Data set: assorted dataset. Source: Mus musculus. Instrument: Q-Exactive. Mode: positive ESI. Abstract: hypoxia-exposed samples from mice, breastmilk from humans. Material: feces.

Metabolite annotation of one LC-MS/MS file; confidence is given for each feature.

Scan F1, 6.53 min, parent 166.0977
83.061; 430 <C4H7N2+ (loss of C4H5NO)>,
120.081; 693,
124.087; 10000 <C6H10N3+ (loss of C2H2O)>,
125.071; 494 <C6H9N2O+ (loss of C2H3N)>,
125.083; 2482,
125.091; 1552,
126.067; 744 <C5H8N3O+ (loss of C3H4)>,
149.071; 491 <C8H9N2O+ (loss of NH3)>,
150.103; 349,
166.098; 840 <C8H12N3O+ (precursor)>
Composition C8H12N3O+; not identified further. (p = 0.99)

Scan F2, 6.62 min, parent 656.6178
59.050; 1532 <C3H7O+>,
60.045; 10000 <C2H6NO+>,
95.086; 1345 <C7H11+>,
264.269; 5757 <C18H34N+>,
265.253; 1442 <C18H33O+>,
282.279; 9590 <C18H36NO+>,
283.283; 2345,
300.290; 2100 <C18H38NO2+>,
638.609; 2942 <C40H80NO4+ (loss of H2O)>,
639.611; 1344
Composition C40H82NO5+; not identified further. Likely class: Sphingolipids. (p = 1.00)

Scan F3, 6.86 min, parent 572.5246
60.045; 9941 <C2H6NO+>,
252.269; 1383 <C17H34N+>,
264.269; 4622 <C18H34N+>,
265.253; 1398 <C18H33O+>,
282.279; 10000 <C18H36NO+>,
283.283; 2661,
300.290; 2869 <C18H38NO2+>,
536.507; 1257,
554.514; 3364 <C34H68NO4+ (loss of H2O)>,
555.519; 1848
Composition C34H70NO5+; not identified further. Likely class: Sphingolipids. (p = 1.00)

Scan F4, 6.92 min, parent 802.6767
57.070; 1257 <C4H9+>,
59.050; 1484 <C3H7O+>,
60.045; 10000 <C2H6NO+>,
264.269; 3931 <C18H34N+>,
282.279; 4775 <C18H36NO+>,
300.290; 3362 <C18H38NO2+>,
318.300; 1382 <C18H40NO3+>,
340.358; 1328 <C22H46NO+>,
622.614; 3623 <C40H80NO3+>,
623.617; 1582
C46H92NO9+; most likely C46H91NO9 as [M+H]+. No structure assigned. (p = 0.96)

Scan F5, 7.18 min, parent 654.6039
60.045; 10000 <C2H6NO+>,
67.055; 1087 <C5H7+>,
69.070; 1081 <C5H9+>,
81.070; 1691 <C6H9+>,
95.086; 1851 <C7H11+>,
262.253; 5659 <C18H32N+>,
280.264; 4653 <C18H34NO+>,
298.274; 1807 <C18H36NO2+>,
636.594; 2683 <C40H78NO4+ (loss of H2O)>,
637.597; 1285
C40H80NO5+; most likely C40H79NO5 as [M+H]+. No structure assigned. Likely class: Sphingolipids. (p = 0.97)

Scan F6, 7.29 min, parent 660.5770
57.070; 3755 <C4H9+>,
59.050; 2180 <C3H7O+>,
71.086; 3020 <C5H11+>,
81.070; 2500 <C6H9+>,
83.086; 1932 <C6H11+>,
95.086; 4141 <C7H11+>,
109.102; 2351 <C8H13+>,
285.243; 6821 <C17H33O3+>,
313.274; 10000 <C19H37O3+>,
314.277; 2333
C38H78NO7+; most likely C38H74O7 as [M+NH4]+. No structure assigned. (p = 0.94)

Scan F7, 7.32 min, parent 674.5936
57.034; 2380 <C3H5O+>,
57.070; 2703 <C4H9+>,
59.050; 5234 <C3H7O+>,
71.086; 2267 <C5H11+>,
81.070; 2268 <C6H9+>,
95.086; 3772 <C7H11+>,
109.102; 1871 <C8H13+>,
285.243; 3550 <C17H33O3+>,
313.274; 10000 <C19H37O3+>,
314.278; 2240
Tentative composition C39H80NO7+. (p = 0.71)

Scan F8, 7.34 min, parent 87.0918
58.066; 832 <C3H8N+ (loss of CH3N)>,
59.061; 488 <C2H7N2+ (loss of C2H4)>,
60.045; 416,
70.029; 206,
70.066; 10000 <C4H8N+ (loss of NH3)>,
71.049; 240,
71.073; 540,
71.086; 333,
87.092; 3220 <C4H11N2+ (precursor)>
Composition C4H11N2+; not identified further. (p = 1.00)

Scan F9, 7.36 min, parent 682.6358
57.034; 1836 <C3H5O+>,
59.050; 10000 <C3H7O+>,
60.045; 9028 <C2H6NO+>,
87.044; 1594 <C4H7O2+>,
95.086; 1472 <C7H11+>,
115.076; 1509 <C6H11O2+>,
117.091; 2166 <C6H13O2+>,
262.253; 5229 <C18H32N+>,
280.264; 3879 <C18H34NO+>,
664.625; 1836 <C42H82NO4+ (loss of H2O)>
Composition C42H84NO5+; not identified further. (p = 0.99)

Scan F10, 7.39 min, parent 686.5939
57.070; 2130 <C4H9+>,
71.086; 1986 <C5H11+>,
81.070; 1844 <C6H9+>,
83.086; 1226 <C6H11+>,
85.101; 1388 <C6H13+>,
95.086; 2742 <C7H11+>,
109.102; 1689 <C8H13+>,
239.237; 1256 <C16H31O+>,
313.274; 10000 <C19H37O3+>,
314.277; 1996
Tentative composition C40H80NO7+. (p = 0.85)

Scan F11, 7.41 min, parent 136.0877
53.998; 1733,
54.034; 1400 <C3H4N+ (loss of C4H6N2)>,
55.042; 3171,
95.061; 3022 <C5H7N2+ (loss of C2H3N)>,
96.056; 1702 <C4H6N3+ (loss of C3H4)>,
97.040; 1250,
109.076; 3174 <C6H9N2+ (loss of HCN)>,
110.072; 1144 <C5H8N3+ (loss of C2H2)>,
119.061; 1204 <C7H7N2+ (loss of NH3)>,
136.088; 10000 <C7H10N3+ (precursor)>
Composition C7H10N3+; not identified further. (p = 0.94)

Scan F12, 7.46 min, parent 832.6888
60.045; 10000 <C2H6NO+>,
86.060; 1094 <C4H8NO+>,
252.269; 1191 <C17H34N+>,
264.269; 5034 <C18H34N+>,
265.253; 1769 <C18H33O+>,
282.280; 9233 <C18H36NO+>,
283.283; 1978,
300.290; 2646 <C18H38NO2+>,
652.625; 3394 <C41H82NO4+>,
653.628; 1405
C47H94NO10+; most likely C47H93NO10 as [M+H]+. No structure assigned. Likely class: Sphingolipids. (p = 0.98)

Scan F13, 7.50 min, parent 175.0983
70.066; 1440 <C4H8N+>,
88.022; 1962,
130.033; 1959,
134.072; 4204 <C7H8N3+ (loss of C2H3N)>,
135.067; 2122 <C6H7N4+ (loss of C3H4)>,
136.088; 1505 <C7H10N3+ (loss of C2HN)>,
148.087; 1497 <C8H10N3+ (loss of HCN)>,
158.072; 2559 <C9H8N3+ (loss of NH3)>,
159.077; 1570,
175.098; 10000 <C9H11N4+ (precursor)>
Composition C9H11N4+; not identified further. (p = 0.91)

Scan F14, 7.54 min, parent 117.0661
55.055; 1265,
58.066; 1432 <C3H8N+ (loss of CHNO2)>,
59.061; 1641 <C2H7N2+ (loss of C2H2O2)>,
70.066; 2405,
72.081; 5137,
75.056; 10000 <C2H7N2O+ (loss of C2H2O)>,
76.040; 3767 <C2H6NO2+ (loss of C2H3N)>,
76.051; 1285,
100.076; 1294,
101.060; 1633
Composition C4H9N2O2+; not identified further. (p = 1.00)

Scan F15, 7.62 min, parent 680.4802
57.070; 3054 <C4H9+>,
59.050; 3635 <C3H7O+>,
60.045; 3657,
262.253; 2395 <C18H32N+>,
383.141; 4292 <C22H24O4P+>,
439.204; 6372 <C26H32O4P+>,
495.267; 10000 <C30H40O4P+>,
496.270; 3853,
551.331; 4443 <C34H48O4P+>,
607.392; 3533 <C38H56O4P+ (loss of C4H11N)>
Composition C42H67NO4P+; not identified further. Likely class: Organic phosphoric acids and derivatives. (p = 0.94)

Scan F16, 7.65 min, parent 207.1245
115.964; 2086,
124.087; 3379 <C6H10N3+ (loss of C4H5NO)>,
148.087; 2300 <C8H10N3+ (loss of C2H5NO)>,
149.071; 10000 <C8H9N2O+ (loss of C2H6N2)>,
150.067; 3196 <C7H8N3O+ (loss of C3H7N)>,
165.114; 6313 <C8H13N4+ (loss of C2H2O)>,
166.098; 9624 <C8H12N3O+ (loss of C2H3N)>,
167.093; 2883 <C7H11N4O+ (loss of C3H4)>,
190.098; 3557 <C10H12N3O+ (loss of NH3)>,
207.125; 3579 <C10H15N4O+ (precursor)>
Composition C10H15N4O+; not identified further. (p = 0.99)

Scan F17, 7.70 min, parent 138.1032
56.050; 224 <C3H6N+ (loss of C4H6N2)>,
57.045; 351 <C2H5N2+ (loss of C5H7N)>,
96.081; 239 <C6H10N+ (loss of CH2N2)>,
97.076; 1050 <C5H9N2+ (loss of C2H3N)>,
98.060; 175,
98.071; 521 <C4H8N3+ (loss of C3H4)>,
98.097; 255 <C6H12N+ (loss of CN2)>,
121.076; 444 <C7H9N2+ (loss of NH3)>,
122.072; 292 <C6H8N3+ (loss of CH4)>,
138.103; 10000 <C7H12N3+ (precursor)>
Composition C7H12N3+; not identified further. (p = 0.92)
